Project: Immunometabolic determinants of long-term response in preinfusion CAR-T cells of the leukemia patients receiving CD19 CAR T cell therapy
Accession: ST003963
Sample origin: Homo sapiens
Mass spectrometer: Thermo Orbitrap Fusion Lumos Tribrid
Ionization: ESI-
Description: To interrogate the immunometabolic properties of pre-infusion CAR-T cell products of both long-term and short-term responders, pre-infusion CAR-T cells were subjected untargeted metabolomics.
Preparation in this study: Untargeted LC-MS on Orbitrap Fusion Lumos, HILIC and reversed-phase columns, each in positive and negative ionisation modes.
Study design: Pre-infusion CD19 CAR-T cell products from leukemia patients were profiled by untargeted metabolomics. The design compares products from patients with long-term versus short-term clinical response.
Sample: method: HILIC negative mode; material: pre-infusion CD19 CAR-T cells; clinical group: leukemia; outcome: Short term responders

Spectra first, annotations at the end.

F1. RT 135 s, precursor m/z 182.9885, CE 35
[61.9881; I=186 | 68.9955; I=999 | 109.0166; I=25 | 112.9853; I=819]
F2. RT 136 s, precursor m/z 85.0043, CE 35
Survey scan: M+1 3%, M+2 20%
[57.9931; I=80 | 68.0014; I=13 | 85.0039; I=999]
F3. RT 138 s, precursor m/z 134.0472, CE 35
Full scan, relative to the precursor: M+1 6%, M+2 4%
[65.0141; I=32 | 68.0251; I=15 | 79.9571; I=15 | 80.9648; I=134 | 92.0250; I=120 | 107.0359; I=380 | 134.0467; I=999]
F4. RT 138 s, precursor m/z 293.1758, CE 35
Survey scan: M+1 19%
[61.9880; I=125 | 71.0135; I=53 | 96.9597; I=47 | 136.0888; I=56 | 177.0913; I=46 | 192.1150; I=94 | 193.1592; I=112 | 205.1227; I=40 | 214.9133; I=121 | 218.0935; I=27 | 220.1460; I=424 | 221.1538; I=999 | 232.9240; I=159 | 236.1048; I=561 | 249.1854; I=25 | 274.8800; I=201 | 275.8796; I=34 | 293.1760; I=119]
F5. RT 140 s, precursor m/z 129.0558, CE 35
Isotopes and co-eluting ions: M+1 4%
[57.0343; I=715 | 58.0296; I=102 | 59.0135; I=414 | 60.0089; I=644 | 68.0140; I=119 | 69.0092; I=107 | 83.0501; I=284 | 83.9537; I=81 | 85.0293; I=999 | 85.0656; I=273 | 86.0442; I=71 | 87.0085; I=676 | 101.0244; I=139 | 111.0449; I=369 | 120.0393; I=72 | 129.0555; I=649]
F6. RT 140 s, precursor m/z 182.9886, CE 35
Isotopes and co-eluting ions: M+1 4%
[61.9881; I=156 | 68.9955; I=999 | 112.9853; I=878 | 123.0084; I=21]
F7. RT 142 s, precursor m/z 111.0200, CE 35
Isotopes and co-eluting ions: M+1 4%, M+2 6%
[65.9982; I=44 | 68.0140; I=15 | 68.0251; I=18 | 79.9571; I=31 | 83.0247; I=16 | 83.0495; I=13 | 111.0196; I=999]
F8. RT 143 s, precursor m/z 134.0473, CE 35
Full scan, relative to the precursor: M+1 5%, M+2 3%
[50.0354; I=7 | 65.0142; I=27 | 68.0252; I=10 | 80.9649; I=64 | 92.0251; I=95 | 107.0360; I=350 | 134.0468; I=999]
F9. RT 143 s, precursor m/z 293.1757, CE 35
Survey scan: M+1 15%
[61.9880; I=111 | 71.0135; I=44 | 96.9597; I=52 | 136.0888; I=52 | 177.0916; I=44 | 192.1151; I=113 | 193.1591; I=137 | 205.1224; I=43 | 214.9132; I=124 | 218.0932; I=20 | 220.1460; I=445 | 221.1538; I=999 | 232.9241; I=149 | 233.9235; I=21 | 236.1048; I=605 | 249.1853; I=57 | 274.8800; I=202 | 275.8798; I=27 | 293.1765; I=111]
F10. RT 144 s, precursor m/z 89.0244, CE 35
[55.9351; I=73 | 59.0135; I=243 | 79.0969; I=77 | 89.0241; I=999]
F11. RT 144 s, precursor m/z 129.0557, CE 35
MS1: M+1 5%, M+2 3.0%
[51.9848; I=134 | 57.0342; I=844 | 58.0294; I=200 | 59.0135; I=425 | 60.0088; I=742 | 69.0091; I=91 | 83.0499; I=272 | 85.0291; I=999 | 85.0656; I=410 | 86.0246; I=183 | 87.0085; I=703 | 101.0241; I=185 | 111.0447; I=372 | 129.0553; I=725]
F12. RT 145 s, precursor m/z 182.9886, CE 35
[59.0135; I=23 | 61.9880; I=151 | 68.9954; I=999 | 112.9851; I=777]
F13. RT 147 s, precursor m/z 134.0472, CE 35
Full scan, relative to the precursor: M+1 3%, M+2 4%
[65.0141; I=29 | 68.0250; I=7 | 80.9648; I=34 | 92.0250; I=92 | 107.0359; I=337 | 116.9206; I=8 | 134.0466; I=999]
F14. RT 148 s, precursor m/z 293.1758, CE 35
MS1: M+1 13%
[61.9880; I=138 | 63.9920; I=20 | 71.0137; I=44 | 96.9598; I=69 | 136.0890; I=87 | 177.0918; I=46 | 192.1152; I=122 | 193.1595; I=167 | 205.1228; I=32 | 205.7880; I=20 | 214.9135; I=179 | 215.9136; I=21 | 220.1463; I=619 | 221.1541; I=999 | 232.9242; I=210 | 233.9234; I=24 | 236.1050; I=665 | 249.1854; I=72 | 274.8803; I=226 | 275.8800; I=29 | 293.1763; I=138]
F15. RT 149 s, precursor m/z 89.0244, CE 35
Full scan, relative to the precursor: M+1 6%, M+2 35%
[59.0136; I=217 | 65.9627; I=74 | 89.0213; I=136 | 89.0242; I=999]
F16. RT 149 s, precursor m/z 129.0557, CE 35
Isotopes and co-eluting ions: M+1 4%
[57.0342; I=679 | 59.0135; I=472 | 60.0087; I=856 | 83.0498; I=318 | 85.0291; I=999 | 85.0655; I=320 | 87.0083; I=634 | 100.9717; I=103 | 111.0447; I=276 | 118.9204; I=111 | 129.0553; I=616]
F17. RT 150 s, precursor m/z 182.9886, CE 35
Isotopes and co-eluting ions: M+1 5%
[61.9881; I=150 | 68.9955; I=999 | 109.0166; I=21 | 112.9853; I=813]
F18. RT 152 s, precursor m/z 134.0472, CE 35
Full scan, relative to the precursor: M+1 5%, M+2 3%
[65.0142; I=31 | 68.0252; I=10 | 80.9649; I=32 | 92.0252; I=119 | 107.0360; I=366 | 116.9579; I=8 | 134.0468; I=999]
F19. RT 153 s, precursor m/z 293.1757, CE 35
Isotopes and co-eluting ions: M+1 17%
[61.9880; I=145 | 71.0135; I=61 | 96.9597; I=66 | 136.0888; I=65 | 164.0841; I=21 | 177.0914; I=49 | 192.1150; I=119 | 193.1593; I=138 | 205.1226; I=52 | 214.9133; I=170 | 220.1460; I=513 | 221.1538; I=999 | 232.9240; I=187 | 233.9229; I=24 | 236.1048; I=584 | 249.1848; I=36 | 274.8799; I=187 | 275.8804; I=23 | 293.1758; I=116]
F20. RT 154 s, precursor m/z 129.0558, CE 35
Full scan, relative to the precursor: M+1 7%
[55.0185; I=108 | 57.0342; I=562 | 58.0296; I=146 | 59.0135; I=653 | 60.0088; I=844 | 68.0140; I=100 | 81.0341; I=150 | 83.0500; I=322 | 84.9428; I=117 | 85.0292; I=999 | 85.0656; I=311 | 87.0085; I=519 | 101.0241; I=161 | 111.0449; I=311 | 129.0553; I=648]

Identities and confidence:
F1 (182.9885): Composition C3HF6O2-; not identified further. Likely class: Organooxygen compounds.
Peak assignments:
- 112.9853 C2F3O2-
- 68.9955 CF3-
F2 (85.0043): Ion C2HN2O2-, likely [M-H]- of C2H2N2O2; structure open. (p = 0.99).
Structure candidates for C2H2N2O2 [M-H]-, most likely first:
- 50% 1-cyano-N-hydroxyformamide, N#CC(=O)NO
- 7% Furoxan, [O-][n+]1ccno1
- 43% none of these
Peak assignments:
- 85.0039 precursor
- 68.0014 C2N2O-•
- 57.9931 CNO2-
F3 (134.0472): Adenine, Nc1nc[nH]c2ncnc1-2; C5H5N5, [M-H]-. No standard was run.
Structure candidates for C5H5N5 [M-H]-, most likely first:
- 92% Adenine, Nc1nc[nH]c2ncnc1-2
- 8% none of these
Peak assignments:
- 134.0467 precursor
- 107.0359 C4H3N4-
- 92.0250 C4H2N3-
- 65.0141 C3HN2-
F4 (293.1758): Composition C17H25O4-; not identified further. Likely class: Prenol lipids.
Peak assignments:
- 293.1760 precursor
- 236.1048 C13H16O4-•
- 221.1538 C14H21O2-
- 220.1460 C14H20O2-•
- 193.1592 C13H21O-
- 177.0913 C11H13O2-
- 71.0135 C3H3O2-
F5 (129.0558): Composition C6H9O3-; not identified further. (p = 1.00).
Peak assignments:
- 129.0555 precursor
- 111.0449 C6H7O2-
- 101.0244 C4H5O3-
- 87.0085 C3H3O3-
- 85.0656 C5H9O-
- 85.0293 C4H5O2-
- 83.0501 C5H7O-
- 59.0135 C2H3O2-
- 57.0343 C3H5O-
F6 (182.9886): Composition C3HF6O2-; not identified further. Likely class: Organooxygen compounds.
Peak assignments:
- 112.9853 C2F3O2-
- 68.9955 CF3-
F7 (111.0200): Composition C4H3N2O2-; not identified further.
Peak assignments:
- 111.0196 precursor
- 83.0247 C3H3N2O-
- 68.0140 C3H2NO-
- 65.9982 C3NO-
F8 (134.0473): Adenine, Nc1nc[nH]c2ncnc1-2; C5H5N5, [M-H]-. No standard was run. (p = 0.94).
Structure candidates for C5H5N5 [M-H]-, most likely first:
- 94% Adenine, Nc1nc[nH]c2ncnc1-2
- 6% none of these
Peak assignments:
- 134.0468 precursor
- 107.0360 C4H3N4-
- 92.0251 C4H2N3-
- 65.0142 C3HN2-
F9 (293.1757): Composition C17H25O4-; not identified further. Likely class: Prenol lipids.
Peak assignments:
- 293.1765 precursor
- 249.1853 C16H25O2-
- 236.1048 C13H16O4-•
- 221.1538 C14H21O2-
- 220.1460 C14H20O2-•
- 205.1224 C13H17O2-
- 193.1591 C13H21O-
- 192.1151 C12H16O2-•
- 177.0916 C11H13O2-
- 71.0135 C3H3O2-
F10 (89.0244): Ion C3H5O3-, likely [M-H]- of C3H6O3; structure open. (p = 0.90).
Structure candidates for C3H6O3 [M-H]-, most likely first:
- 36% 3-hydroxypropionic acid, O=C(O)CCO
- 11% 3-(hydroxymethyl)oxiran-2-ol, OCC1OC1O
- 10% Methoxyacetic acid, COCC(=O)O
- 43% none of these
Peak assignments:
- 89.0241 precursor
- 59.0135 C2H3O2-
F11 (129.0557): Composition C6H9O3-; not identified further. (p = 1.00).
Peak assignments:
- 129.0553 precursor
- 111.0447 C6H7O2-
- 101.0241 C4H5O3-
- 87.0085 C3H3O3-
- 85.0656 C5H9O-
- 85.0291 C4H5O2-
- 83.0499 C5H7O-
- 59.0135 C2H3O2-
- 57.0342 C3H5O-
F12 (182.9886): Composition C3HF6O2-; not identified further. Likely class: Organooxygen compounds. (p = 0.99).
Peak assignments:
- 112.9851 C2F3O2-
- 68.9954 CF3-
F13 (134.0472): Adenine, Nc1nc[nH]c2ncnc1-2; C5H5N5, [M-H]-. No standard was run.
Structure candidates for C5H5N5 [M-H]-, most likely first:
- 95% Adenine, Nc1nc[nH]c2ncnc1-2
- 5% none of these
Peak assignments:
- 134.0466 precursor
- 107.0359 C4H3N4-
- 92.0250 C4H2N3-
- 65.0141 C3HN2-
F14 (293.1758): Composition C17H25O4-; not identified further. Likely class: Prenol lipids. (p = 1.00).
Peak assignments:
- 293.1763 precursor
- 249.1854 C16H25O2-
- 236.1050 C13H16O4-•
- 221.1541 C14H21O2-
- 220.1463 C14H20O2-•
- 193.1595 C13H21O-
- 192.1152 C12H16O2-•
- 177.0918 C11H13O2-
- 71.0137 C3H3O2-
F15 (89.0244): Ion C3H5O3-, likely [M-H]- of C3H6O3; structure open.
Structure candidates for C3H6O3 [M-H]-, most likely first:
- 8% 3-hydroxypropionic acid, O=C(O)CCO
- 7% Methoxyacetic acid, COCC(=O)O
- 5% 3-(hydroxymethyl)oxiran-2-ol, OCC1OC1O
- 3% 2-methyloxirane-2,3-diol, CC1(O)OC1O
- 3% cyclopropane-1,1,2-triol, OC1CC1(O)O
- 74% none of these
Peak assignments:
- 89.0242 precursor
- 59.0136 C2H3O2-
F16 (129.0557): Composition C6H9O3-; not identified further. (p = 1.00).
Peak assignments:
- 129.0553 precursor
- 111.0447 C6H7O2-
- 87.0083 C3H3O3-
- 85.0655 C5H9O-
- 85.0291 C4H5O2-
- 83.0498 C5H7O-
- 59.0135 C2H3O2-
- 57.0342 C3H5O-
F17 (182.9886): Composition C3HF6O2-; not identified further. Likely class: Organooxygen compounds. (p = 0.99).
Peak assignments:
- 112.9853 C2F3O2-
- 68.9955 CF3-
F18 (134.0472): Adenine, Nc1nc[nH]c2ncnc1-2; C5H5N5, [M-H]-. No standard was run.
Structure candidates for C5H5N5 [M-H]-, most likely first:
- 94% Adenine, Nc1nc[nH]c2ncnc1-2
- 6% none of these
Peak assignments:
- 134.0468 precursor
- 107.0360 C4H3N4-
- 92.0252 C4H2N3-
- 65.0142 C3HN2-
F19 (293.1757): Composition C17H25O4-; not identified further. Likely class: Prenol lipids. (p = 1.00).
Peak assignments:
- 293.1758 precursor
- 236.1048 C13H16O4-•
- 221.1538 C14H21O2-
- 220.1460 C14H20O2-•
- 205.1226 C13H17O2-
- 193.1593 C13H21O-
- 192.1150 C12H16O2-•
- 177.0914 C11H13O2-
- 71.0135 C3H3O2-
F20 (129.0558): Composition C6H9O3-; not identified further. (p = 1.00).
Peak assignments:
- 129.0553 precursor
- 111.0449 C6H7O2-
- 101.0241 C4H5O3-
- 87.0085 C3H3O3-
- 85.0656 C5H9O-
- 85.0292 C4H5O2-
- 83.0500 C5H7O-
- 81.0341 C5H5O-
- 59.0135 C2H3O2-
- 57.0342 C3H5O-
- 55.0185 C3H3O-
